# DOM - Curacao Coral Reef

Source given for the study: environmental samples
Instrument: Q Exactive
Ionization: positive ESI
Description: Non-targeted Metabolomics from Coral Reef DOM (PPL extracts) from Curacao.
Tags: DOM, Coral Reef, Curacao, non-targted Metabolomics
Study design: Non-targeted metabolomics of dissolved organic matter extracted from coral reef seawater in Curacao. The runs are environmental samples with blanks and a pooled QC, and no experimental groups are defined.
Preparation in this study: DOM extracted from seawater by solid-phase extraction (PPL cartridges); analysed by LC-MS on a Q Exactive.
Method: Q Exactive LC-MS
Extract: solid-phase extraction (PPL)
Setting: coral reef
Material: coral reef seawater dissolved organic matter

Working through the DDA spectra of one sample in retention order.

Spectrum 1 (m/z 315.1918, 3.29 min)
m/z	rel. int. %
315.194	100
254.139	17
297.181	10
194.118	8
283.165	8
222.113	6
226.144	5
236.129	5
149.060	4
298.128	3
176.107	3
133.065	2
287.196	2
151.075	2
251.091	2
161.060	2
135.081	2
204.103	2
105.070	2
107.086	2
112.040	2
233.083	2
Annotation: No annotation.

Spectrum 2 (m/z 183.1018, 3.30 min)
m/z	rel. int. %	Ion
125.060	100	C7H9O2+ (loss of C3H6O)
165.091	95	C10H13O2+ (loss of H2O)
123.081	86	C8H11O+ (loss of C2H4O2)
137.096	67	C9H13O+ (loss of CH2O2)
99.044	63	C5H7O2+ (loss of C5H8O)
183.101	56	precursor
113.964	54
97.065	52	C6H9O+ (loss of C4H6O2)
95.086	48	C7H11+ (loss of C3H4O3)
93.070	41	C7H9+ (loss of C3H6O3)
123.044	34	C7H7O2+ (loss of C3H8O)
119.086	27	C9H11+ (loss of CH2O2 + H2O)
147.081	27	C10H11O+ (loss of 2 H2O)
151.039	27
155.107	24	C9H15O2+ (loss of CO)
109.101	24	C8H13+ (loss of C2H2O3)
81.070	22	C6H9+
95.049	22	C6H7O+ (loss of C4H8O2)
131.974	19
109.065	19	C7H9O+ (loss of C3H6O2)
127.075	15	C7H11O2+ (loss of C3H4O)
141.091	13	C8H13O2+ (loss of C2H2O)
Annotation: The ion is C10H15O3+. Confidence 1.00.

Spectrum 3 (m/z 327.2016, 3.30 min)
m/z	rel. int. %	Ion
89.060	100	C4H9O2+
133.086	55	C6H13O3+
177.112	11	C8H17O4+
327.202	8	precursor
87.044	3
283.175	2
107.070	2
239.149	2
Annotation: The ion is C14H31O8+. Class: Organooxygen compounds. Confidence 1.00.

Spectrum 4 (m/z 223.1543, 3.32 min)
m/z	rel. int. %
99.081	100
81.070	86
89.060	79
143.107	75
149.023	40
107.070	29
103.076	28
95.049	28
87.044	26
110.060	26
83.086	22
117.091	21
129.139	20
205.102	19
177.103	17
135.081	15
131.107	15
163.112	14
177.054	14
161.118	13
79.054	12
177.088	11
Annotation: Unassigned.

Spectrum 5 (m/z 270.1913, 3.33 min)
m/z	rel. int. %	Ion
103.075	100	C5H11O2+
89.060	68	C4H9O2+
253.165	67	C11H25O6+ (loss of NH3)
133.086	46	C6H13O3+
147.102	29	C7H15O3+
177.112	10	C8H17O4+ (loss of C3H11NO2)
91.054	5	C7H7+
252.125	4
92.058	4
209.139	4	C9H21O5+ (loss of C2H7NO)
252.087	4
196.133	4
210.149	4
165.113	3
252.157	3
253.120	2
138.128	2
234.113	2
253.110	2
235.097	2
192.102	2
178.086	2
Annotation: C11H24O6, seen as [M+NH4]+; assigned to 2,5,8,11,14-Pentaoxahexadecan-16-ol, COCCOCCOCCOCCOCCO. Class: Organooxygen compounds. Confidence 0.94.
Structure candidates for C11H24O6 [M+NH4]+, most likely first: 2,5,8,11,14-Pentaoxahexadecan-16-ol, COCCOCCOCCOCCOCCO: 0.94; something else: 0.06

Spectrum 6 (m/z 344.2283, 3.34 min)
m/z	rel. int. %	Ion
89.060	100	C4H9O2+
133.086	67	C6H13O3+
327.201	35	C14H31O8+ (loss of NH3)
177.112	17	C8H17O4+
283.175	3
221.139	3
239.149	3
87.044	3
195.123	1
Annotation: C14H30O8, seen as [M+NH4]+; assigned to heptaethylene glycol, OCCOCCOCCOCCOCCOCCOCCO. Class: Organooxygen compounds. Confidence 0.96.
Structure candidates for C14H30O8 [M+NH4]+, most likely first: heptaethylene glycol, OCCOCCOCCOCCOCCOCCOCCO: 0.96; something else: 0.04

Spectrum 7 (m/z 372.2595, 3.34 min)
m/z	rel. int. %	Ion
89.060	100	C4H9O2+
133.086	89	C6H13O3+
327.202	86	C14H31O8+ (loss of C2H7N)
177.112	25	C8H17O4+
337.129	13
319.118	10
337.092	10
273.112	9
355.141	9
239.149	8	C10H23O6+
291.123	8
195.122	7	C8H19O5+
283.175	7	C12H27O7+ (loss of C4H11NO)
309.097	7
355.099	6
301.107	6
291.087	6
221.138	5
319.082	4
245.117	4
263.091	4
203.108	4
Annotation: Ion C16H38NO8+, likely [M+NH4]+ of C16H34O8; structure open. Class: Organooxygen compounds. Confidence 0.95.
Structure candidates for C16H34O8 [M+NH4]+, most likely first: CCOCCOCCOCCOCCOCCOCCOCCO: 0.20; something else: 0.80

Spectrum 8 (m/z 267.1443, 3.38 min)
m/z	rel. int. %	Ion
117.055	100	C5H9O3+
89.060	20	C4H9O2+
133.086	11	C6H13O3+
87.044	3
161.081	3
231.150	2
103.039	2
131.070	2
121.086	2
249.160	2
Annotation: The ion is C11H23O7+. Class: Carboxylic acids and derivatives. Confidence 1.00.

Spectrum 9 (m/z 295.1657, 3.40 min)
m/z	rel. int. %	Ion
295.166	100	precursor
277.155	23	C15H21N2O3+ (loss of H2O)
263.139	10	C14H19N2O3+ (loss of CH4O)
245.129	10	C14H17N2O2+ (loss of CH6O2)
249.160	8	C14H21N2O2+ (loss of CH2O2)
277.119	8
236.152	5	C13H20N2O2+•
217.135	5
249.127	3
231.100	3
227.119	3	C14H15N2O+ (loss of CH8O3)
278.103	3
221.131	2
124.076	2	C7H10NO+
145.102	2	C11H13+
203.105	2
234.137	2
189.091	2	C12H13O2+
135.081	2	C9H11O+
278.140	2
206.118	2	C12H16NO2+ (loss of C3H7NO2)
250.107	2	C13H16NO4+ (loss of C2H7N)
Annotation: Best ion formula, uncertain: C15H23N2O4+. Confidence 0.67.

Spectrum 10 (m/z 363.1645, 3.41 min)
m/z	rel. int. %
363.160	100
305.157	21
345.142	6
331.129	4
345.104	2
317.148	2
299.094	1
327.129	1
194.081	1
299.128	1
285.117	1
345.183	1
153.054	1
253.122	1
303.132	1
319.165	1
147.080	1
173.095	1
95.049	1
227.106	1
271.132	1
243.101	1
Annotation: Unassigned.

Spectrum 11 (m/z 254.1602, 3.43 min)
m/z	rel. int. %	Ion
99.044	100	C5H7O2+
205.107	23	C9H17O5+ (loss of CH7NO)
237.134	22	C10H21O6+ (loss of NH3)
87.044	20	C4H7O2+
89.060	13	C4H9O2+
131.070	10	C6H11O3+
133.086	7	C6H13O3+
117.055	6	C5H9O3+
161.081	2
236.127	1
236.090	1
Annotation: The ion is C10H24NO6+. Confidence 1.00.

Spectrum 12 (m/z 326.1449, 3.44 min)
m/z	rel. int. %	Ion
245.066	100	C10H13O7+ (loss of C2H11NO2)
259.081	88	C11H15O7+ (loss of CH9NO2)
155.034	82	C7H7O4+
167.034	53	C8H7O4+
199.060	40	C9H11O5+
185.044	39
75.044	39	C3H7O2+
171.065	27	C8H11O4+
139.039	26	C7H7O3+
127.039	26	C6H7O3+
227.055	19	C10H11O6+ (loss of C2H13NO3)
195.029	18	C9H7O5+
308.114	13
111.044	12	C6H7O2+
115.039	10	C5H7O3+
277.093	6
280.119	6
309.144	6
308.151	5
143.070	5	C7H11O3+
85.029	5	C4H5O2+
262.108	5
Annotation: Ion C12H24NO9+, likely [M+NH4]+ of C12H20O9; structure open. Confidence 0.97.

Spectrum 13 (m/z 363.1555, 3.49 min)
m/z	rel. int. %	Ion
331.129	100	C17H19N2O5+ (loss of CH4O)
363.155	83	precursor
303.134	33	C16H19N2O4+ (loss of C2H4O2)
345.144	15	C18H21N2O5+ (loss of H2O)
257.092	6	C14H13N2O3+
345.104	5
229.097	5	C13H13N2O2+
281.117	4
271.105	4
317.147	4
194.081	4
299.130	4
134.060	3
345.184	3
313.118	3
176.071	3
239.105	3
207.077	3
211.111	3
99.044	3
121.065	3
229.123	3
Annotation: Ion C18H23N2O6+, likely [M+H]+ of C18H22N2O6; structure open. Confidence 0.94.

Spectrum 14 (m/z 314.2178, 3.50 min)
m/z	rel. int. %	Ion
89.060	100	C4H9O2+
133.086	65	C6H13O3+
297.191	28	C13H29O7+ (loss of NH3)
177.112	17
195.123	8	C8H19O5+
147.102	7	C7H15O3+
191.128	7
87.044	4	C4H7O2+
103.075	4
151.097	3
235.154	2
107.070	2
131.070	2
Annotation: Ion C13H32NO7+, likely [M+NH4]+ of C13H28O7; structure open. Class: Organooxygen compounds. Confidence 1.00.
Structure candidates for C13H28O7 [M+NH4]+, most likely first: hexaethylene glycol monomethyl ether, COCCOCCOCCOCCOCCOCCO: 0.30; OCCCOCCOCCOCCOCCOCCO: 0.25; CC(O)COCCOCCOCCOCCOCCO: 0.07; something else: 0.38

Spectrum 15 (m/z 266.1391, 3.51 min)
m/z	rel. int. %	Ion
248.128	100	C14H18NO3+ (loss of H2O)
266.139	20	precursor
139.039	19	C7H7O3+
199.060	11
234.113	5	C13H16NO3+ (loss of CH4O)
216.102	5	C13H14NO2+ (loss of CH6O2)
111.044	3
188.107	3
230.117	2
148.076	2
220.097	1
230.081	1
174.091	1
185.045	1
206.117	1
167.034	1
192.101	1
220.133	1
202.122	1
Annotation: The ion is C14H20NO4+. Confidence 1.00.

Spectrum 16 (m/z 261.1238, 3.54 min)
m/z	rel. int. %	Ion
243.113	100	C14H15N2O2+ (loss of H2O)
261.124	47	precursor
144.028	8
197.108	7	C13H13N2+ (loss of CH2O2 + H2O)
229.098	3
182.084	3
95.049	2
83.049	2
215.108	2
215.162	2
113.060	2
172.023	1
109.065	1
141.055	1
142.032	1
93.070	1
119.086	1
151.075	1
173.096	1
127.039	1
123.080	1
143.086	1
Annotation: The ion is C14H17N2O3+. Confidence 1.00.

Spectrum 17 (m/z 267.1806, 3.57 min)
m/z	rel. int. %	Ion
89.060	100	C4H9O2+
133.086	82	C6H13O3+
99.080	45	C6H11O+
151.097	29	C6H15O4+
81.070	10	C6H9+
249.167	9
87.044	9	C4H7O2+
249.128	7
117.091	6	C6H13O2+
179.118	5
205.170	4
75.044	4
107.070	3
235.109	3
250.107	3
231.148	3
222.113	2
161.096	2
85.065	2
143.107	2
221.129	2
109.065	2
Annotation: The ion is C12H27O6+. Confidence 1.00.

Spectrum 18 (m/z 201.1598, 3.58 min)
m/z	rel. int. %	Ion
114.091	100	C6H12NO+ (loss of C4H9NO)
113.107	37	C6H13N2+ (loss of C4H8O2)
131.118	30	C6H15N2O+ (loss of C4H6O)
201.160	10	precursor
Annotation: Ion C10H21N2O2+, likely [M+H]+ of C10H20N2O2; structure open. Confidence 0.98.

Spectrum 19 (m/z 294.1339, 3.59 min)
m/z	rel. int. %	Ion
276.123	100	C15H18NO4+ (loss of H2O)
294.133	66	precursor
230.118	18	C14H16NO2+ (loss of CH2O2 + H2O)
138.128	14	C9H16N+
248.128	12	C14H18NO3+ (loss of CH2O2)
258.112	4	C15H16NO3+ (loss of 2 H2O)
216.102	3
202.122	3
276.195	3
262.103	3
236.164	3
244.061	2
188.106	2
244.097	2
191.094	2
234.113	2
234.150	2
190.087	2
220.133	2
262.128	1
220.096	1
202.086	1
Annotation: Ion C15H20NO5+, likely [M+H]+ of C15H19NO5; structure open. Confidence 0.94.

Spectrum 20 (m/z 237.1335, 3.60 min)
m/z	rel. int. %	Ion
117.055	100	C5H9O3+
237.130	30
219.150	22
89.060	20	C4H9O2+
131.070	18	C6H11O3+
103.075	10	C5H11O2+
103.039	8	C4H7O3+
155.071	7	C8H11O3+ (loss of C2H10O3)
195.076	7
219.102	6
133.086	6	C6H13O3+
161.081	6	C7H13O4+ (loss of C3H8O2)
135.065	5	C5H11O4+
95.049	5	C6H7O+
191.105	4
149.096	4
191.154	4
145.050	3
219.077	3
124.076	3
105.070	3
131.085	3
Annotation: Ion C10H21O6+, likely [M+H]+ of C10H20O6; structure open. Confidence 0.94.

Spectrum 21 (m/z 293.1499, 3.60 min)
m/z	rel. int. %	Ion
293.150	100	precursor
275.139	34	C15H19N2O3+ (loss of H2O)
261.124	11	C14H17N2O3+ (loss of CH4O)
247.144	4	C14H19N2O2+ (loss of CH2O2)
233.129	4	C13H17N2O2+ (loss of C2H4O2)
217.134	3	C13H17N2O+ (loss of C2H4O3)
229.137	2
248.128	2	C14H18NO3+ (loss of CH3NO)
276.123	2	C15H18NO4+ (loss of NH3)
275.103	2
243.113	2	C14H15N2O2+ (loss of CH6O2)
216.104	2
249.161	1	C14H21N2O2+ (loss of CO2)
173.095	1
124.076	1
231.150	1
187.110	1
161.097	1
152.070	1
99.044	1
230.081	1
230.117	1
Annotation: The ion is C15H21N2O4+. Confidence 0.99.

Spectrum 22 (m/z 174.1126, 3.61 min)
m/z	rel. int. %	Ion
125.060	100	C7H9O2+ (loss of CH7NO)
142.086	92	C7H12NO2+ (loss of CH4O)
143.070	84	C7H11O3+ (loss of CH5N)
111.081	48	C7H11O+ (loss of CH5NO2)
114.091	40	C6H12NO+ (loss of C2H4O2)
97.065	20	C6H9O+ (loss of C2H7NO2)
96.081	18	C6H10N+ (loss of C2H6O3)
124.076	16	C7H10NO+ (loss of CH6O2)
129.091	14	C7H13O2+ (loss of CH3NO)
79.054	10	C6H7+ (loss of C2H9NO3)
157.086	6	C8H13O3+ (loss of NH3)
87.081	3
81.070	3
160.097	2
124.048	2
114.063	2
86.068	2
81.034	1
174.113	1	precursor
128.079	1
115.075	1
96.053	1
Annotation: Ion C8H16NO3+, likely [M+H]+ of C8H15NO3; structure open. Confidence 0.90.

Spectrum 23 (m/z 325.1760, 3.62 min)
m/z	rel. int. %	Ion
325.177	100	precursor
179.118	23	C10H15N2O+
263.176	21	C15H23N2O2+ (loss of CH2O3)
307.127	14
289.155	12	C16H21N2O3+ (loss of 2 H2O)
307.166	12	C16H23N2O4+ (loss of H2O)
293.113	10
308.114	7
293.150	7	C15H21N2O4+ (loss of CH4O)
124.076	7	C7H10NO+
279.171	7	C15H23N2O3+ (loss of CH2O2)
261.115	6
279.131	5
289.106	5
117.091	5	C6H13O2+
262.107	5	C14H16NO4+ (loss of C2H9NO)
173.096	4	C12H13O+
164.131	4	C10H16N2+•
280.155	4	C15H22NO4+ (loss of CH3NO)
233.128	4	C13H17N2O2+ (loss of C3H8O3)
201.091	4	C13H13O2+
243.102	4	C15H15O3+ (loss of CH10N2O2)
Annotation: The ion is C16H25N2O5+. Confidence 0.91.

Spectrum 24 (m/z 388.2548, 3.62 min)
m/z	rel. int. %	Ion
89.060	100	C4H9O2+
133.086	70	C6H13O3+
371.228	25	C16H35O9+ (loss of NH3)
177.112	21	C8H17O4+
87.044	4
283.175	3
221.139	3
327.202	3
131.070	2
265.165	1
239.150	1
Annotation: C16H34O9, seen as [M+NH4]+; assigned to Octaethylene glycol, OCCOCCOCCOCCOCCOCCOCCOCCO. Class: Organooxygen compounds. Confidence 0.91.
Structure candidates for C16H34O9 [M+NH4]+, most likely first: Octaethylene glycol, OCCOCCOCCOCCOCCOCCOCCOCCO: 0.91; something else: 0.09

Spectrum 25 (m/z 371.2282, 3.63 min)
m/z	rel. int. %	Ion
89.060	100	C4H9O2+
133.086	59	C6H13O3+
177.112	13	C8H17O4+
87.044	4	C4H7O2+
354.121	2
307.115	2
335.111	2
289.107	2
107.070	2
339.120	2
336.112	1
104.983	1
283.175	1
327.202	1
201.091	1
221.139	1
117.091	1
131.071	1
353.128	1
247.096	1
215.107	1
219.101	1
Annotation: C16H34O9, seen as [M+H]+; assigned to Octaethylene glycol, OCCOCCOCCOCCOCCOCCOCCOCCO. Class: Organooxygen compounds. Confidence 0.91.
Structure candidates for C16H34O9 [M+H]+, most likely first: Octaethylene glycol, OCCOCCOCCOCCOCCOCCOCCOCCO: 0.91; something else: 0.09
